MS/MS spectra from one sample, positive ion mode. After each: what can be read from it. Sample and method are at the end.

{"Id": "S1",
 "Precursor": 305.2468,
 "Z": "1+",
 "ions": [[107.085,3,"C8H11+"],[121.099,7],[131.086,3],[133.100,4,"C10H13+"],[135.114,4],[137.130,3],[151.148,4,"C11H19+"],[161.095,4,"C11H13O+"],[161.130,6],[209.150,3],[217.160,3],[221.154,4,"C14H21O2+"],[223.171,3],[235.167,6,"C15H23O2+"],[245.227,4,"C18H29+"],[269.222,4],[287.236,18,"C20H31O+"],[305.247,100,"C20H33O2+ (precursor)"]]}
Assignment: The ion is C20H33O2+. Confidence 1.00. RT 421 s.

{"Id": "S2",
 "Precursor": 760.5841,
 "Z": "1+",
 "ions": [[124.998,3],[184.073,100,"C5H15NO4P+"],[185.076,8],[757.563,4],[758.560,3],[760.590,34,"C42H83NO8P+ (precursor)"]]}
Assignment: phosphatidylcholine; PC 34:1; C42H82NO8P; [M+H]+. RT 419 s.

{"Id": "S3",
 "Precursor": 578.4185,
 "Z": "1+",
 "ions": [[84.081,4,"C5H10N+"],[97.100,5,"C7H13+"],[104.106,24,"C5H14NO+"],[125.001,5],[184.073,71,"C5H15NO4P+"],[185.077,10],[234.007,4],[336.029,4],[343.208,4],[393.330,5],[395.352,4],[440.149,4],[460.173,4],[504.834,4],[517.297,4],[553.423,4],[560.399,5],[578.416,100,"C30H61NO7P+ (precursor)"]]}
Assignment: Fragments are those of a lysophosphatidylcholine. Mass fits LPC 22:1, C30H60NO7P, as [M+H]+. RT 405 s.

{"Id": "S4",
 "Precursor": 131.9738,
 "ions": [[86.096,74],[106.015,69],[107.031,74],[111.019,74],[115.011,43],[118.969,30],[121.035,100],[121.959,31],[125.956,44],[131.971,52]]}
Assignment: No annotation. RT 386 s.

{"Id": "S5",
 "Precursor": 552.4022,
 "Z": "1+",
 "ions": [[104.106,15,"C5H14NO+"],[106.049,3,"C3H8NO3+"],[124.998,3,"C2H6O4P+"],[173.021,3],[184.039,3],[184.073,53,"C5H15NO4P+"],[185.071,2],[215.073,2],[246.115,2],[258.115,2],[369.336,5,"C23H45O3+"],[410.764,3],[478.330,2,"C24H49NO6P+"],[504.345,3,"C26H51NO6P+"],[526.999,4],[534.389,5,"C28H57NO6P+"],[550.738,2],[552.401,100,"C28H59NO7P+ (precursor)"]]}
Assignment: [M+H]+ of LPC 20:0, C28H58NO7P (rule-based lipid annotation). RT 397 s.

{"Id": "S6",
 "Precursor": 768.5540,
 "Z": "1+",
 "ions": [[81.073,13],[184.071,18],[185.074,15],[195.002,12],[267.268,14,"C18H35O+"],[322.255,12],[341.306,22,"C24H39N+•"],[397.129,10],[523.573,13],[627.542,100,"C38H76O4P+"],[628.539,45,"C37H75NO4P+"],[629.540,11],[643.753,11],[665.299,12],[696.311,10],[720.917,10],[765.601,12],[768.553,46,"C43H79NO8P+ (precursor)"]]}
Assignment: The ion is C43H79NO8P+. Confidence 0.92. RT 370 s.

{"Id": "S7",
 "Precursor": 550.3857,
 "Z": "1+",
 "ions": [[104.107,23,"C5H14NO+"],[184.072,72,"C5H15NO4P+"],[194.998,4],[208.002,6],[284.912,3],[293.281,5,"C20H37O+"],[298.984,4],[341.295,5],[367.316,7],[368.322,3],[461.262,13],[488.282,5],[527.501,4],[532.379,5],[539.287,4],[547.354,15],[548.291,22],[550.386,100,"C28H57NO7P+ (precursor)"]]}
Assignment: Fragments are those of a lysophosphatidylcholine. Mass fits LPC 20:1, C28H56NO7P, as [M+H]+. RT 342 s.

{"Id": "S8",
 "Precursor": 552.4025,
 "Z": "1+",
 "ions": [[104.108,11],[124.995,3],[184.073,44,"C5H15NO4P+"],[185.071,3],[258.112,2],[259.986,2],[278.252,2],[369.332,5],[410.753,2],[494.178,2],[534.384,4],[535.397,2],[535.428,2],[536.330,3],[538.495,1],[540.503,2],[549.344,2],[552.402,100,"C28H59NO7P+ (precursor)"]]}
Assignment: Fragments are those of a lysophosphatidylcholine. Mass fits LPC 20:0, C28H58NO7P, as [M+H]+. Branching and the place of the chain on the backbone are not determined. RT 396 s.

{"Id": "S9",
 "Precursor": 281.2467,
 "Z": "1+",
 "ions": [[83.084,27,"C6H11+"],[97.101,40,"C7H13+"],[111.116,35,"C8H15+"],[123.117,13,"C9H15+"],[125.133,19],[139.150,10],[147.113,10],[151.108,9],[165.126,9,"C11H17O+"],[167.146,9],[171.139,11],[179.144,11],[185.156,12],[225.183,13,"C14H25O2+"],[245.224,50,"C18H29+"],[263.236,100,"C18H31O+"],[264.242,13],[281.246,45,"C18H33O2+ (precursor)"]]}
Assignment: The ion is C18H33O2+. Likely class: Fatty Acyls. Confidence 1.00. RT 428 s.

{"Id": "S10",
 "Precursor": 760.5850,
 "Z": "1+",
 "ions": [[125.001,5],[184.073,100,"C5H15NO4P+"],[185.079,7],[757.556,2],[758.571,3],[760.585,33,"C42H83NO8P+ (precursor)"]]}
Assignment: phosphatidylcholine; PC 34:1; C42H82NO8P; [M+H]+. Only the total of carbons and double bonds is known. RT 420 s.

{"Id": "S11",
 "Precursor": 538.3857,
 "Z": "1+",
 "ions": [[120.079,6],[125.047,9,"C6H7NO2+•"],[127.143,7],[169.088,6,"C12H11N+•"],[181.970,7],[184.073,62,"C5H15NO4P+"],[239.962,6],[275.192,6],[355.323,19,"C25H41N+•"],[372.910,9],[431.018,7],[455.757,6],[458.068,6],[490.123,7],[508.138,6],[510.753,6],[522.319,12],[538.387,100,"C27H57NO7P+ (precursor)"]]}
Assignment: [M+H]+ of LPC 19:0, C27H56NO7P (rule-based lipid annotation). RT 362 s.

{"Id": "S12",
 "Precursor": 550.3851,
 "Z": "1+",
 "ions": [[104.107,19,"C5H14NO+"],[137.131,8],[184.072,57,"C5H15NO4P+"],[185.077,11],[223.993,6],[250.913,6],[282.981,6],[342.311,7],[362.263,7],[443.245,7],[461.257,16],[479.297,7],[498.200,6],[526.998,6],[544.665,6],[547.832,6],[548.292,47],[550.391,100]]}
Assignment: LPC 20:1, C28H56NO7P, [M+H]+; lysophosphatidylcholine by its class-specific fragments. RT 352 s.

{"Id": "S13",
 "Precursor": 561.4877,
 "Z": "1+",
 "ions": [[83.084,26,"C6H11+"],[97.102,49],[111.116,22,"C8H15+"],[121.101,13,"C9H13+"],[125.131,26,"C9H17+"],[139.110,22,"C9H15O+"],[139.146,13],[147.115,28,"C11H15+"],[161.127,14],[165.125,15],[179.141,18,"C12H19O+"],[199.168,14,"C12H23O2+"],[245.220,31],[263.237,100,"C18H31O+"],[264.239,20],[281.246,63,"C18H33O2+"],[543.468,18],[561.489,100,"C36H65O4+ (precursor)"]]}
Assignment: The ion is C36H65O4+. Likely class: Fatty Acyls. Confidence 1.00. RT 427 s.

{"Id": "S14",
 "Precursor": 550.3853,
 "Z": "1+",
 "ions": [[104.106,5,"C5H14NO+"],[124.999,9,"C2H6O4P+"],[142.026,5,"C2H9NO4P+"],[184.043,6],[184.072,75,"C5H15NO4P+"],[269.101,6],[301.151,5],[338.837,5],[367.324,11],[413.104,6],[427.157,5],[455.733,5],[461.259,13],[462.248,5],[511.160,7],[547.362,6],[548.298,36],[550.388,100,"C28H57NO7P+ (precursor)"]]}
Assignment: [M+H]+ of LPC 20:1, C28H56NO7P (rule-based lipid annotation). RT 353 s.

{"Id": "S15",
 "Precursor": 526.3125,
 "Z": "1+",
 "ions": [[88.039,7,"C3H6NO2+"],[104.107,12,"C5H14NO+"],[106.049,20,"C3H8NO3+"],[123.116,4,"C9H15+"],[155.009,8,"C3H8O5P+"],[184.072,24,"C5H15NO4P+"],[260.049,8],[341.303,100,"C21H41O3+"],[342.307,18],[343.309,5],[354.300,6,"C21H40NO3+"],[421.270,24,"C21H42O6P+"],[423.274,4],[506.354,4],[508.305,30],[509.313,4],[524.369,57],[526.312,56,"C24H49NO9P+ (precursor)"]]}
Assignment: Lipid LPS 18:0 (C24H48NO9P, [M+H]+); chains and positions are not fixed. Confidence 0.93. RT 354 s.

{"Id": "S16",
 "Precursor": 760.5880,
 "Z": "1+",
 "ions": [[124.998,7,"C2H6O4P+"],[184.073,100,"C5H15NO4P+"],[185.076,4],[757.562,3],[758.570,3],[760.583,62,"C42H83NO8P+ (precursor)"]]}
Assignment: Level 3: PC 34:1 | C42H82NO8P | [M+H]+. RT 418 s.

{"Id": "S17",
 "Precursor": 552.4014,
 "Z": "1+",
 "ions": [[104.107,19,"C5H14NO+"],[124.997,7],[184.072,55,"C5H15NO4P+"],[185.086,3],[297.046,3],[369.307,3],[369.333,4,"C23H45O3+"],[370.335,4],[410.768,5],[411.269,8],[411.769,3],[482.781,3],[508.286,3],[526.994,6],[534.401,7],[549.293,4],[550.385,3],[552.405,100,"C28H59NO7P+ (precursor)"]]}
Assignment: Lipid: LPC 20:0 (C28H58NO7P, [M+H]+). The spectrum gives chain length, not branching or attachment site. RT 394 s.

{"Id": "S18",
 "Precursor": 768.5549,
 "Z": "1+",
 "ions": [[125.001,6],[161.133,6],[184.072,40,"C5H15NO4P+"],[203.180,15],[247.138,6],[341.307,28,"C24H39N+•"],[342.312,11],[368.197,7,"C19H31NO4P+"],[625.526,8,"C38H74O4P+"],[626.506,6],[627.535,100,"C41H71O4+"],[628.540,32],[629.548,8,"C41H73O4+"],[630.545,9],[722.505,8,"C41H73NO7P+"],[765.528,22],[766.545,7],[768.550,74,"C43H79NO8P+ (precursor)"]]}
Assignment: The ion is C43H79NO8P+. Likely class: Glycerophospholipids. Confidence 0.97. RT 420 s.

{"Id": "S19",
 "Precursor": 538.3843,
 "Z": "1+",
 "ions": [[104.106,15,"C5H14NO+"],[184.072,39,"C5H15NO4P+"],[185.077,10],[219.033,5],[279.880,4],[294.999,3],[341.298,4],[355.319,6,"C22H43O3+"],[371.263,3],[371.655,4],[407.782,4],[411.292,3],[414.223,4],[417.205,4],[474.680,4],[508.003,5],[520.367,5],[538.386,100,"C27H57NO7P+ (precursor)"]]}
Assignment: Fragments are those of a lysophosphatidylcholine. Mass fits LPC 19:0, C27H56NO7P, as [M+H]+. RT 359 s.

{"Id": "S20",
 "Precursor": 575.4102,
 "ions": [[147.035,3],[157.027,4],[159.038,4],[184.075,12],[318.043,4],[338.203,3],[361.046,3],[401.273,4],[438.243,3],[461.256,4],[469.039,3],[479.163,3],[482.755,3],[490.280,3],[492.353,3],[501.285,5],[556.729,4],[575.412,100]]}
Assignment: Unknown. RT 371 s.

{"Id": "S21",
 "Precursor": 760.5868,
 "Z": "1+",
 "ions": [[79.053,2],[124.995,3],[136.073,2],[184.073,100,"C5H15NO4P+"],[185.075,13],[468.688,2],[501.097,2],[540.282,2],[644.327,2],[667.521,3],[713.212,2],[713.951,2],[758.564,5],[760.587,32,"C42H83NO8P+ (precursor)"]]}
Assignment: phosphatidylcholine; PC 34:1; C42H82NO8P; [M+H]+. Sum composition; the individual chains are not resolved. RT 348 s.

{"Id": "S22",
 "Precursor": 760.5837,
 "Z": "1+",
 "ions": [[120.080,2],[125.002,2],[184.072,100,"C5H15NO4P+"],[185.075,8],[254.097,2],[370.208,2],[461.677,3],[577.519,4],[578.524,2],[605.538,3],[714.024,2],[757.574,5],[758.565,3],[760.584,25,"C42H83NO8P+ (precursor)"]]}
Assignment: Level 3: PC 34:1 | C42H82NO8P | [M+H]+. Only the total of carbons and double bonds is known. RT 351 s.

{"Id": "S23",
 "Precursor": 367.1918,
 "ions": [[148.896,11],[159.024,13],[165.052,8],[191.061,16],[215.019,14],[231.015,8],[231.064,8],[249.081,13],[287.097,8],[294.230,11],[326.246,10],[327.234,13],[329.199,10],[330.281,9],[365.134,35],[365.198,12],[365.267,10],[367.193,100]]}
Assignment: Unknown. RT 417 s.

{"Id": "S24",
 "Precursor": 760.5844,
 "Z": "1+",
 "ions": [[86.096,2],[101.082,3],[125.001,4],[184.072,100,"C5H15NO4P+"],[185.080,5,"C9H13O4+"],[257.141,2],[274.062,2],[279.268,2],[301.153,3],[321.065,2],[411.735,3],[476.827,3],[496.367,2],[583.767,4],[665.431,2],[737.922,2],[758.565,3],[760.586,33,"C42H83NO8P+ (precursor)"]]}
Assignment: PC 34:1, C42H82NO8P, [M+H]+; phosphatidylcholine by its class-specific fragments. RT 354 s.

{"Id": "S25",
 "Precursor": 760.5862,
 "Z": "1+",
 "ions": [[86.092,2],[124.996,4],[181.130,3],[184.072,100,"C5H15NO4P+"],[185.081,10],[311.260,2],[439.239,2],[475.202,2],[485.310,2],[565.218,2],[577.507,4],[698.458,2],[706.968,3],[715.045,2],[732.435,2],[758.563,2],[760.586,17,"C42H83NO8P+ (precursor)"]]}
Assignment: Level 3: PC 34:1 | C42H82NO8P | [M+H]+. Sum composition; the individual chains are not resolved. RT 347 s.

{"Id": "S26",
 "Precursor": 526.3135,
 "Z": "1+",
 "ions": [[88.039,12,"C3H6NO2+"],[104.107,7,"C5H14NO+"],[106.049,14,"C3H8NO3+"],[155.010,9,"C3H8O5P+"],[173.018,8],[184.073,44,"C5H15NO4P+"],[260.042,3],[341.305,100,"C21H41O3+"],[342.308,16],[354.300,13,"C21H40NO3+"],[355.304,5],[421.272,15,"C21H42O6P+"],[422.271,5],[506.358,4],[508.305,25],[509.303,4],[524.372,56],[526.313,40,"C24H49NO9P+ (precursor)"]]}
Assignment: Lipid LPS 18:0 (C24H48NO9P, [M+H]+); chains and positions are not fixed. Confidence 0.93. RT 349 s.

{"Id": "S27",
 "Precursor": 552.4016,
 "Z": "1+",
 "ions": [[88.040,11],[104.108,30],[106.051,6],[111.116,6,"C8H15+"],[138.997,7],[145.064,6,"C10H9O+"],[179.171,8],[184.073,49,"C5H15NO4P+"],[185.073,10],[264.997,7],[309.139,6],[316.902,6],[369.334,20,"C23H45O3+"],[379.043,6],[432.965,8],[449.316,10,"C27H46O3P+"],[526.993,9],[552.401,100,"C28H59NO7P+ (precursor)"]]}
Assignment: LPC 20:0, C28H58NO7P, [M+H]+; lysophosphatidylcholine by its class-specific fragments. RT 399 s.

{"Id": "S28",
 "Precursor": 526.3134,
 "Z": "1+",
 "ions": [[88.039,21,"C3H6NO2+"],[104.107,19,"C5H14NO+"],[106.049,22,"C3H8NO3+"],[125.000,5,"C2H6O4P+"],[155.009,9,"C3H8O5P+"],[173.019,8,"C3H10O6P+"],[184.074,43,"C5H15NO4P+"],[185.080,5],[260.049,6],[341.305,100,"C21H41O3+"],[342.306,17],[354.301,9],[421.270,17,"C21H42O6P+"],[506.364,6],[508.302,22,"C24H47NO8P+"],[509.303,6],[524.372,89],[526.315,50,"C24H49NO9P+ (precursor)"]]}
Assignment: Lipid LPS 18:0 (C24H48NO9P, [M+H]+); chains and positions are not fixed. Confidence 0.93. RT 348 s.

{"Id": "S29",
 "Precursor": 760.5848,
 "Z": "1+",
 "ions": [[86.098,3],[125.000,6,"C2H6O4P+"],[184.072,100,"C5H15NO4P+"],[185.076,8],[577.515,4],[757.566,2],[758.568,2],[760.588,39,"C42H83NO8P+ (precursor)"]]}
Assignment: Level 3: PC 34:1 | C42H82NO8P | [M+H]+. Only the total of carbons and double bonds is known. RT 384 s.

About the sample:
Source: Mus musculus
Mass spectrometer: maXis
Study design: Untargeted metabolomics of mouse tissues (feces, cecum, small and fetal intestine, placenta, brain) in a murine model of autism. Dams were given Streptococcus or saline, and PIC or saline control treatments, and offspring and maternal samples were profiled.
Data set: CalTech murine model autism study
Tags: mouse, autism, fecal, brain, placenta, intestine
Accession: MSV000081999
